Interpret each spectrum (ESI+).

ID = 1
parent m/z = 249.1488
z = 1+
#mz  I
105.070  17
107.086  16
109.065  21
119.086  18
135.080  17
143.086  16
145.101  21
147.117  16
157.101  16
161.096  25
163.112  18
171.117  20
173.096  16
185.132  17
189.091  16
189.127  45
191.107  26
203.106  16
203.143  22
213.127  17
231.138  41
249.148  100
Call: Precursor ion composition C15H21O3+; no structure assigned. Eluted at 136 s.
Peaks:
105.070 C8H9+
107.086 C8H11+
109.065 C7H9O+
119.086 C9H11+
135.080 C9H11O+
143.086 C11H11+
145.101 C11H13+
157.101 C12H13+ loss of C3H8O3
161.096 C11H13O+ loss of C4H8O2
163.112 C11H15O+ loss of C4H6O2
171.117 C13H15+ loss of C2H6O3
173.096 C12H13O+ loss of C3H8O2
185.132 C14H17+ loss of CH2O2 + H2O
189.091 C12H13O2+ loss of C3H8O
189.127 C13H17O+ loss of C2H4O2
191.107 C12H15O2+ loss of C3H6O
203.106 C13H15O2+ loss of C2H6O
203.143 C14H19O+ loss of CH2O2
213.127 C15H17O+ loss of 2 H2O
231.138 C15H19O2+ loss of H2O
249.148 C15H21O3+ precursor

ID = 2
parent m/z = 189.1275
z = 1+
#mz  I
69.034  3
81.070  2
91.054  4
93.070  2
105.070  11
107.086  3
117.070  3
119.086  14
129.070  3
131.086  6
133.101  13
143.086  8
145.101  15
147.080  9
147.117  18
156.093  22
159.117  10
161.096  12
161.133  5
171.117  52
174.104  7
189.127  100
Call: The ion is C13H17O+. (p = 1.00). Eluted at 146 s.
Peaks:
69.034 C4H5O+
81.070 C6H9+
91.054 C7H7+ loss of C6H10O
93.070 C7H9+ loss of C6H8O
105.070 C8H9+ loss of C5H8O
107.086 C8H11+ loss of C5H6O
117.070 C9H9+ loss of C4H8O
119.086 C9H11+ loss of C4H6O
129.070 C10H9+ loss of C3H8O
131.086 C10H11+ loss of C3H6O
143.086 C11H11+ loss of C2H6O
145.101 C11H13+ loss of C2H4O
147.080 C10H11O+ loss of C3H6
156.093 C12H12+•
159.117 C12H15+ loss of CH2O
161.096 C11H13O+ loss of C2H4
161.133 C12H17+ loss of CO
171.117 C13H15+ loss of H2O
174.104 C12H14O+•
189.127 C13H17O+ precursor

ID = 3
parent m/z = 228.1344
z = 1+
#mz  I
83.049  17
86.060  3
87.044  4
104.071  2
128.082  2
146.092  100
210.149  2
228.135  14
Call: C10H18N3O3+; most likely C10H17N3O3 as [M+H]+. No structure assigned. (p = 0.83). Eluted at 134 s.
Peaks:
83.049 C5H7O+
87.044 C4H7O2+
146.092 C5H12N3O2+ loss of C5H6O
228.135 C10H18N3O3+ precursor

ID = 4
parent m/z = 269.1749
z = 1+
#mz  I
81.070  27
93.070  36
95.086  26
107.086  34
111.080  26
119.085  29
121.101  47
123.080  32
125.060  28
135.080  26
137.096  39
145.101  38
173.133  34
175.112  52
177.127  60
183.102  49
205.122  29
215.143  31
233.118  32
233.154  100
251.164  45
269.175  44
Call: The ion is C15H25O4+. Likely class: Prenol lipids. (p = 1.00). Eluted at 162 s.
Peaks:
81.070 C6H9+
93.070 C7H9+
95.086 C7H11+
107.086 C8H11+
111.080 C7H11O+
119.085 C9H11+
123.080 C8H11O+
125.060 C7H9O2+
135.080 C9H11O+
137.096 C9H13O+
145.101 C11H13+
173.133 C13H17+ loss of C2H8O4
175.112 C12H15O+ loss of C3H10O3
177.127 C12H17O+ loss of C3H8O3
183.102 C10H15O3+ loss of C5H10O
205.122 C13H17O2+ loss of C2H8O2
215.143 C15H19O+ loss of 3 H2O
233.154 C15H21O2+ loss of 2 H2O
251.164 C15H23O3+ loss of H2O
269.175 C15H25O4+ precursor

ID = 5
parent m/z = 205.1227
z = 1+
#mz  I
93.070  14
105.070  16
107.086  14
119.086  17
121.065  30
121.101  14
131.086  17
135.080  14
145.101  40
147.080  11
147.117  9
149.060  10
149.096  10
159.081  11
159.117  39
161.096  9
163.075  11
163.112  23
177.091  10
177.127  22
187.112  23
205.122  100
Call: The ion is best explained as C13H17O2+. Eluted at 148 s.
Peaks:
93.070 C7H9+
105.070 C8H9+
107.086 C8H11+ loss of C5H6O2
119.086 C9H11+ loss of C4H6O2
121.065 C8H9O+ loss of C5H8O
131.086 C10H11+ loss of C3H6O2
135.080 C9H11O+ loss of C4H6O
145.101 C11H13+ loss of C2H4O2
147.080 C10H11O+ loss of C3H6O
149.060 C9H9O2+ loss of C4H8
149.096 C10H13O+ loss of C3H4O
159.081 C11H11O+ loss of C2H6O
159.117 C12H15+ loss of CH2O2
161.096 C11H13O+ loss of C2H4O
163.075 C10H11O2+ loss of C3H6
163.112 C11H15O+ loss of C2H2O
177.091 C11H13O2+ loss of C2H4
177.127 C12H17O+ loss of CO
187.112 C13H15O+ loss of H2O
205.122 C13H17O2+ precursor

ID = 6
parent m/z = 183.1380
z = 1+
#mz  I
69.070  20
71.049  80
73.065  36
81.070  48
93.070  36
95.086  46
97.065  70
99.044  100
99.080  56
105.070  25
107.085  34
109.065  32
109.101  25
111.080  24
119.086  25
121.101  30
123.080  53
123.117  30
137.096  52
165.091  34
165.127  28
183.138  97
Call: The ion is C11H19O2+. (p = 1.00). Eluted at 135 s.
Peaks:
69.070 C5H9+
71.049 C4H7O+
73.065 C4H9O+
81.070 C6H9+
93.070 C7H9+ loss of C4H10O2
95.086 C7H11+ loss of C4H8O2
97.065 C6H9O+ loss of C5H10O
99.044 C5H7O2+ loss of C6H12
99.080 C6H11O+ loss of C5H8O
105.070 C8H9+ loss of C3H10O2
107.085 C8H11+ loss of C3H8O2
109.065 C7H9O+ loss of C4H10O
109.101 C8H13+ loss of C3H6O2
111.080 C7H11O+ loss of C4H8O
119.086 C9H11+ loss of C2H8O2
123.080 C8H11O+ loss of C3H8O
137.096 C9H13O+ loss of C2H6O
165.127 C11H17O+ loss of H2O
183.138 C11H19O2+ precursor

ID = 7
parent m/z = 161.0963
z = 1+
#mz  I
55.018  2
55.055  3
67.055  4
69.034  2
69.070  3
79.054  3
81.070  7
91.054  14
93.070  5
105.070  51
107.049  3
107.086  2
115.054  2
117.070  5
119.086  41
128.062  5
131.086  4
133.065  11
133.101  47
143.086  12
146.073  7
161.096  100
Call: The ion is C11H13O+. (p = 1.00). Eluted at 148 s.
Peaks:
55.055 C4H7+
67.055 C5H7+ loss of C6H6O
69.034 C4H5O+ loss of C7H8
69.070 C5H9+ loss of C6H4O
79.054 C6H7+ loss of C5H6O
81.070 C6H9+ loss of C5H4O
91.054 C7H7+ loss of C4H6O
93.070 C7H9+ loss of C4H4O
105.070 C8H9+ loss of C3H4O
107.049 C7H7O+ loss of C4H6
107.086 C8H11+ loss of C3H2O
115.054 C9H7+ loss of C2H6O
117.070 C9H9+ loss of C2H4O
119.086 C9H11+ loss of C2H2O
131.086 C10H11+ loss of CH2O
133.065 C9H9O+ loss of C2H4
143.086 C11H11+ loss of H2O
146.073 C10H10O+•
161.096 C11H13O+ precursor

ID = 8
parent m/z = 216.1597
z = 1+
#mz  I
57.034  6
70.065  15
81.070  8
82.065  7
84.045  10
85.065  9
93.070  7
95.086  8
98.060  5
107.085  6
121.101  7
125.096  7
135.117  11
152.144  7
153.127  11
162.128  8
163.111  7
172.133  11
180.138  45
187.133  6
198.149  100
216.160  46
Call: C11H22NO3+; most likely C11H21NO3 as [M+H]+. No structure assigned. (p = 0.91). Eluted at 144 s.
Peaks:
57.034 C3H5O+
70.065 C4H8N+
81.070 C6H9+
82.065 C5H8N+
84.045 C4H6NO+
85.065 C5H9O+
93.070 C7H9+
95.086 C7H11+
98.060 C5H8NO+
107.085 C8H11+
125.096 C8H13O+ loss of C3H9NO2
152.144 C10H18N+ loss of CH2O2 + H2O
153.127 C10H17O+ loss of CH5NO2
162.128 C11H16N+ loss of 3 H2O
163.111 C11H15O+ loss of 2 H2O + NH3
172.133 C9H18NO2+ loss of C2H4O
180.138 C11H18NO+ loss of 2 H2O
187.133 C10H19O3+ loss of CH3N
198.149 C11H20NO2+ loss of H2O
216.160 C11H22NO3+ precursor

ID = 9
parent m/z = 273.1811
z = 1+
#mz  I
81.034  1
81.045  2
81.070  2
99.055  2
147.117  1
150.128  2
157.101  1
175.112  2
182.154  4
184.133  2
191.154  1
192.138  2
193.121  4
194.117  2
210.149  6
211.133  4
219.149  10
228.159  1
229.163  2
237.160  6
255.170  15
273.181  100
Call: C13H25N2O4+; most likely C13H24N2O4 as [M+H]+. No structure assigned. (p = 0.88). Eluted at 148 s.
Peaks:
81.034 C5H5O+
81.045 C4H5N2+
81.070 C6H9+
99.055 C4H7N2O+
150.128 C10H16N+
157.101 C12H13+
175.112 C12H15O+ loss of CH10N2O3
182.154 C11H20NO+ loss of C2H5NO3
184.133 C10H18NO2+ loss of C3H7NO2
191.154 C12H19N2+ loss of CH6O4
192.138 C12H18NO+ loss of CH7NO3
194.117 C11H16NO2+ loss of C2H9NO2
210.149 C12H20NO2+ loss of CH5NO2
211.133 C12H19O3+ loss of CH6N2O
219.149 C13H19N2O+ loss of 3 H2O
228.159 C12H22NO3+ loss of CH3NO
237.160 C13H21N2O2+ loss of 2 H2O
255.170 C13H23N2O3+ loss of H2O
273.181 C13H25N2O4+ precursor

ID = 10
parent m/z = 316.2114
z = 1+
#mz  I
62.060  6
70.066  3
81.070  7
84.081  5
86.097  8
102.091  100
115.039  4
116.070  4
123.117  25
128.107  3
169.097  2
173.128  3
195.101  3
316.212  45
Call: C16H30NO5+; most likely C16H29NO5 as [M+H]+. No structure assigned. (p = 0.97). Eluted at 130 s.
Peaks:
62.060 C2H8NO+
81.070 C6H9+
84.081 C5H10N+
86.097 C5H12N+
102.091 C5H12NO+
116.070 C5H10NO2+
316.212 C16H30NO5+ precursor
Structure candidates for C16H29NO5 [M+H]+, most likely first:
0.10 COC(=O)CCC(=O)OCCN1C(C)(C)CC(O)CC1(C)C
0.04 CC1(C)CC(OC(=O)CCCC(=O)O)CC(C)(C)N1CCO (in silico)
0.04 COC(=O)CCC(=O)OC1CC(C)(C)N(CCO)C(C)(C)C1 (in silico)
0.82 something else

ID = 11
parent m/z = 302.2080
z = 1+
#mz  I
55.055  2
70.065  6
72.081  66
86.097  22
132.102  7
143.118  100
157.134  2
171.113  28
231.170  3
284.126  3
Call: C14H28N3O4+; most likely C14H27N3O4 as [M+H]+. No structure assigned. (p = 0.99). Eluted at 129 s.
Peaks:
70.065 C4H8N+
72.081 C4H10N+
86.097 C5H12N+
132.102 C6H14NO2+
143.118 C7H15N2O+
171.113 C8H15N2O2+
Structure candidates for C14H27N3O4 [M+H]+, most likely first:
0.18 Ala-Val-Ile, CCC(C)C(NC(=O)C(NC(=O)C(C)N)C(C)C)C(=O)O
0.12 Ala-Val-Leu, CC(C)CC(NC(=O)C(NC(=O)C(C)N)C(C)C)C(=O)O
0.70 something else

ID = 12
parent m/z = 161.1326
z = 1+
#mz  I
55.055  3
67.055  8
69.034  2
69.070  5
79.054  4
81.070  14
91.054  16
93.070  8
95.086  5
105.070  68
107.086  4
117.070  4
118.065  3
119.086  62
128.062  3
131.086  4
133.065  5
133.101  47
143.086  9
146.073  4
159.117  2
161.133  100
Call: The ion is C12H17+. (p = 0.99). Eluted at 133 s.
Peaks:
55.055 C4H7+
67.055 C5H7+ loss of C7H10
69.070 C5H9+ loss of C7H8
79.054 C6H7+ loss of C6H10
81.070 C6H9+ loss of C6H8
91.054 C7H7+ loss of C5H10
93.070 C7H9+ loss of C5H8
95.086 C7H11+ loss of C5H6
105.070 C8H9+ loss of C4H8
107.086 C8H11+ loss of C4H6
117.070 C9H9+ loss of C3H8
119.086 C9H11+ loss of C3H6
131.086 C10H11+ loss of C2H6
161.133 C12H17+ precursor

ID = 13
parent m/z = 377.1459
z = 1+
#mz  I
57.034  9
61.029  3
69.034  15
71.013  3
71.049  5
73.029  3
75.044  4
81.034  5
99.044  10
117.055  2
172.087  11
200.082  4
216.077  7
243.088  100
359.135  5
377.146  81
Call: Level 2: Riboflavin | C17H20N4O6 | [M+H]+ | Cc1cc2c(cc1C)nc1c(=O)[nH]c(=O)nc-1n2CC(O)C(O)C(O)CO. Belongs to Organoheterocyclic compounds > Pteridines and derivatives. Eluted at 149 s.
Peaks:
57.034 C3H5O+
61.029 C2H5O2+
69.034 C4H5O+
71.013 C3H3O2+
71.049 C4H7O+
73.029 C3H5O2+
75.044 C3H7O2+
81.034 C5H5O+
99.044 C5H7O2+
172.087 C10H10N3+
200.082 C11H10N3O+
216.077 C11H10N3O2+
243.088 C12H11N4O2+ from *n1c2nc(=O)[nH]c(=O)c-2nc2cc(C)c(C)cc21
359.135 C17H19N4O5+ loss of H2O
377.146 C17H21N4O6+ precursor

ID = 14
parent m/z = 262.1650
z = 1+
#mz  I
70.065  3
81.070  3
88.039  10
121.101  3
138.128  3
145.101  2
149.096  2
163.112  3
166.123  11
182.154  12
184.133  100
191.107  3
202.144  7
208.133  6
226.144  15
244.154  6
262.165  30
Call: The ion is C12H24NO5+. (p = 1.00). Eluted at 134 s.
Peaks:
88.039 C3H6NO2+
166.123 C10H16NO+ loss of C2H8O4
182.154 C11H20NO+ loss of CH4O4
184.133 C10H18NO2+ loss of C2H6O3
202.144 C10H20NO3+ loss of C2H4O2
208.133 C12H18NO2+ loss of 3 H2O
226.144 C12H20NO3+ loss of 2 H2O
244.154 C12H22NO4+ loss of H2O
262.165 C12H24NO5+ precursor

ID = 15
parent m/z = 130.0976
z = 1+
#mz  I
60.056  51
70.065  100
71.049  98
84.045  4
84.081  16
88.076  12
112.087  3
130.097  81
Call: C5H12N3O+; most likely C5H11N3O as [M+H]+. No structure assigned. (p = 0.84). Eluted at 142 s.
Peaks:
70.065 C4H8N+ loss of CH4N2O
71.049 C4H7O+ loss of CH5N3
84.045 C4H6NO+ loss of CH6N2
88.076 C4H10NO+ loss of CH2N2
130.097 C5H12N3O+ precursor
Structure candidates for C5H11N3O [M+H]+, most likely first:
0.15 4-guanidinobutanal, N=C(N)NCCCC=O
0.15 2-hydroxypyrrolidine-1-carboximidamide, N=C(N)N1CCCC1O
0.70 something else

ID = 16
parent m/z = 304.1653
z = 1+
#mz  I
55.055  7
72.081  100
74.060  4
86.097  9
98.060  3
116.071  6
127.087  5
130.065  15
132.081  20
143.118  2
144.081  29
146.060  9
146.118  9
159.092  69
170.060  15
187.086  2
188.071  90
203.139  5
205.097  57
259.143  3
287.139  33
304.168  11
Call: Tentative: Val-trp (C16H21N3O3, [M+H]+), CC(C)C(N)C(=O)NC(Cc1c[nH]c2ccccc12)C(=O)O, or a close isomer. Compound class: Carboxylic acids and derivatives. Eluted at 144 s.
Peaks:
55.055 C4H7+
72.081 C4H10N+
74.060 C3H8NO+
86.097 C5H12N+
116.071 C5H10NO2+
127.087 C6H11N2O+
130.065 C9H8N+
132.081 C9H10N+
143.118 C7H15N2O+
144.081 C10H10N+
146.060 C9H8NO+
159.092 C10H11N2+
170.060 C11H8NO+
187.086 C11H11N2O+
188.071 C11H10NO2+
205.097 C11H13N2O2+ loss of C5H9NO
287.139 C16H19N2O3+ loss of NH3
304.168 C16H22N3O3+ precursor

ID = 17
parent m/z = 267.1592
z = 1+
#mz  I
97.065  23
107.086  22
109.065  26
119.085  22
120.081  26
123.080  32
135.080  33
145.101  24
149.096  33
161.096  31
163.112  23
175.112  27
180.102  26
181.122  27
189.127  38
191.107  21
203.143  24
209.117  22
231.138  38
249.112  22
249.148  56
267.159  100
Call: Level 4: C15H23O4+. Eluted at 137 s.
Peaks:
97.065 C6H9O+
107.086 C8H11+
109.065 C7H9O+
119.085 C9H11+
123.080 C8H11O+
135.080 C9H11O+
145.101 C11H13+
149.096 C10H13O+
161.096 C11H13O+
163.112 C11H15O+
175.112 C12H15O+ loss of C3H8O3
181.122 C11H17O2+ loss of C4H6O2
189.127 C13H17O+ loss of C2H6O3
191.107 C12H15O2+ loss of C3H8O2
203.143 C14H19O+ loss of CH2O2 + H2O
209.117 C12H17O3+ loss of C3H6O
231.138 C15H19O2+ loss of 2 H2O
249.148 C15H21O3+ loss of H2O
267.159 C15H23O4+ precursor

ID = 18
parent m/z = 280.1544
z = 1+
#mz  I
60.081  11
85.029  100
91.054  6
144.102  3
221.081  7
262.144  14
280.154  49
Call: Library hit: Phenylacetyl-carnitine; C15H22NO4; [M]+; C[N+](C)(C)CC(CC(=O)O)OC(=O)Cc1ccccc1. Eluted at 135 s.
Peaks:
60.081 C3H10N+ protonated trimethylamine
85.029 C4H5O2+ acylcarnitine marker
91.054 C7H7+ benzyl/tropylium
144.102 C7H14NO2+
221.081 C12H13O4+ from *CC(CC(=O)O)OC(=O)Cc1ccccc1
280.154 C15H22NO4+ precursor

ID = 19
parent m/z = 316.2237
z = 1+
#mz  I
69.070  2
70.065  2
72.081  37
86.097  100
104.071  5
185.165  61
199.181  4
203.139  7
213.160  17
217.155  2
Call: Level 3: related to the [M+H]+ ion of H-Leu-Ile-OH, CCC(C)C(NC(=O)C(N)CC(C)C)C(=O)O, with +C3H5NO (+71.0371 Da). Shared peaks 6, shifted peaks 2. Ion C15H30N3O4+, neutral C15H29N3O4. Treat the relationship as a lead only. Eluted at 140 s.
Peaks:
69.070 C5H9+
70.065 C4H8N+
72.081 C4H10N+
86.097 C5H12N+
185.165 C10H21N2O+
199.181 C11H23N2O+
203.139 C9H19N2O3+
217.155 C10H21N2O3+ loss of C5H9NO

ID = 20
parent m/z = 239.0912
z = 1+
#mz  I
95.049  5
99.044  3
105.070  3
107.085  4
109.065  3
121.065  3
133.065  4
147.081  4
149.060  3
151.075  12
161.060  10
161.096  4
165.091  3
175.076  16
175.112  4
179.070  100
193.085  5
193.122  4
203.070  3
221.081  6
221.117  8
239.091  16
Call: C12H15O5+; most likely C12H14O5 as [M+H]+. No structure assigned. (p = 0.74). Eluted at 132 s.
Peaks:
95.049 C6H7O+
151.075 C9H11O2+ loss of C3H4O3
161.060 C10H9O2+ loss of C2H6O3
161.096 C11H13O+ loss of CH2O4
175.076 C11H11O2+ loss of CH2O2 + H2O
179.070 C10H11O3+ loss of C2H4O2
221.081 C12H13O4+ loss of H2O
239.091 C12H15O5+ precursor

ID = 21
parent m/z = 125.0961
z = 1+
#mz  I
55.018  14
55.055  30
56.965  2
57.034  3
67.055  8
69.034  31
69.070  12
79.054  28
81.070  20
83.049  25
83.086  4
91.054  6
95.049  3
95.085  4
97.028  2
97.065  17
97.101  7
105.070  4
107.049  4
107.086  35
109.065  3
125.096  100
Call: The ion is C8H13O+. May be an in-source fragment. (p = 1.00). Eluted at 130 s.
Peaks:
55.018 C3H3O+ loss of C5H10
55.055 C4H7+ loss of C4H6O
57.034 C3H5O+ loss of C5H8
67.055 C5H7+ loss of C3H6O
69.034 C4H5O+ loss of C4H8
69.070 C5H9+ loss of C3H4O
79.054 C6H7+ loss of C2H6O
81.070 C6H9+ loss of C2H4O
83.049 C5H7O+ loss of C3H6
83.086 C6H11+ loss of C2H2O
91.054 C7H7+ loss of CH6O
95.049 C6H7O+ loss of C2H6
95.085 C7H11+ loss of CH2O
97.065 C6H9O+ loss of C2H4
97.101 C7H13+ loss of CO
107.086 C8H11+ loss of H2O
109.065 C7H9O+ loss of CH4
125.096 C8H13O+ precursor

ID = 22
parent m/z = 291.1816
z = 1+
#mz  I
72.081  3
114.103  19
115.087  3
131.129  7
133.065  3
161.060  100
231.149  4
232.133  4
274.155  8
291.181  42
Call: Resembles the [M+H]+ spectrum of Coumaroyl agmatine (NC(N)=NCCCCNC(=O)C=Cc1ccc(O)cc1, m/z 277.1659); the precursor differs by +CH2. (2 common, 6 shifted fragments) Formula C15H22N4O2, [M+H]+. Probably one more CH2 (methylated form or homolog); the site is not known. Treat the relationship as a lead only. Eluted at 160 s.
Peaks:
72.081 C4H10N+
114.103 C5H12N3+
115.087 C5H11N2O+
131.129 C5H15N4+
133.065 C9H9O+
161.060 C10H9O2+
231.149 C14H19N2O+ loss of CH4N2O
232.133 C14H18NO2+ loss of CH5N3
274.155 C15H20N3O2+ loss of NH3
291.181 C15H23N4O2+ precursor

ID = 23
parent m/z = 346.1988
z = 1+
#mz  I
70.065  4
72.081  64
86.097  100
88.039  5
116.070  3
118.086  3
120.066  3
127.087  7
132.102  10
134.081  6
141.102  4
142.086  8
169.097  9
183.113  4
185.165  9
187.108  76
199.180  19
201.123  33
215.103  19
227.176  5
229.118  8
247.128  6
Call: C15H28N3O6+; most likely C15H27N3O6 as [M+H]+. No structure assigned. Likely class: Polypeptides. (p = 0.97). Eluted at 136 s.
Peaks:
72.081 C4H10N+
86.097 C5H12N+
88.039 C3H6NO2+
127.087 C6H11N2O+
132.102 C6H14NO2+
134.081 C5H12NO3+
141.102 C7H13N2O+
142.086 C7H12NO2+
169.097 C8H13N2O2+
183.113 C9H15N2O2+
185.165 C10H21N2O+
187.108 C8H15N2O3+
199.180 C11H23N2O+
201.123 C9H17N2O3+
215.103 C9H15N2O4+
227.176 C12H23N2O2+
229.118 C10H17N2O4+
247.128 C10H19N2O5+ loss of C5H9NO
Structure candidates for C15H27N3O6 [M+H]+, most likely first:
0.09 Val-Asp-Ile, CCC(C)C(NC(=O)C(CC(=O)O)NC(=O)C(N)C(C)C)C(=O)O
0.07 Val-Asp-Leu, CC(C)CC(NC(=O)C(CC(=O)O)NC(=O)C(N)C(C)C)C(=O)O
0.84 something else

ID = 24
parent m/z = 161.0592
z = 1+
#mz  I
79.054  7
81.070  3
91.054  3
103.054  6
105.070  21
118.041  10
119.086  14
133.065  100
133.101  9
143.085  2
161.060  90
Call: The ion is C10H9O2+. (p = 0.99) Possibly an in-source product of scan 22. Eluted at 162 s.
Peaks:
79.054 C6H7+ loss of C4H2O2
103.054 C8H7+ loss of C2H2O2
105.070 C8H9+ loss of C2O2
118.041 C8H6O+•
133.065 C9H9O+ loss of CO
161.060 C10H9O2+ precursor

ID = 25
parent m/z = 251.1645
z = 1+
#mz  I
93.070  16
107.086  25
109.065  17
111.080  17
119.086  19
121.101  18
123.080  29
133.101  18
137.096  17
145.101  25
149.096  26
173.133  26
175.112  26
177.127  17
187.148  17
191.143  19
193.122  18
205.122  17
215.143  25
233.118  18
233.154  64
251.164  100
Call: The ion is C15H23O3+. (p = 1.00). Eluted at 158 s.
Peaks:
93.070 C7H9+
107.086 C8H11+
109.065 C7H9O+
111.080 C7H11O+
119.086 C9H11+
123.080 C8H11O+
137.096 C9H13O+
145.101 C11H13+
149.096 C10H13O+
173.133 C13H17+ loss of C2H6O3
175.112 C12H15O+ loss of C3H8O2
177.127 C12H17O+ loss of C3H6O2
187.148 C14H19+ loss of CH2O2 + H2O
191.143 C13H19O+ loss of C2H4O2
193.122 C12H17O2+ loss of C3H6O
205.122 C13H17O2+ loss of C2H6O
215.143 C15H19O+ loss of 2 H2O
233.154 C15H21O2+ loss of H2O
251.164 C15H23O3+ precursor

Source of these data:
Source given for the study: environmental samples
MS platform: Q Exactive
Method: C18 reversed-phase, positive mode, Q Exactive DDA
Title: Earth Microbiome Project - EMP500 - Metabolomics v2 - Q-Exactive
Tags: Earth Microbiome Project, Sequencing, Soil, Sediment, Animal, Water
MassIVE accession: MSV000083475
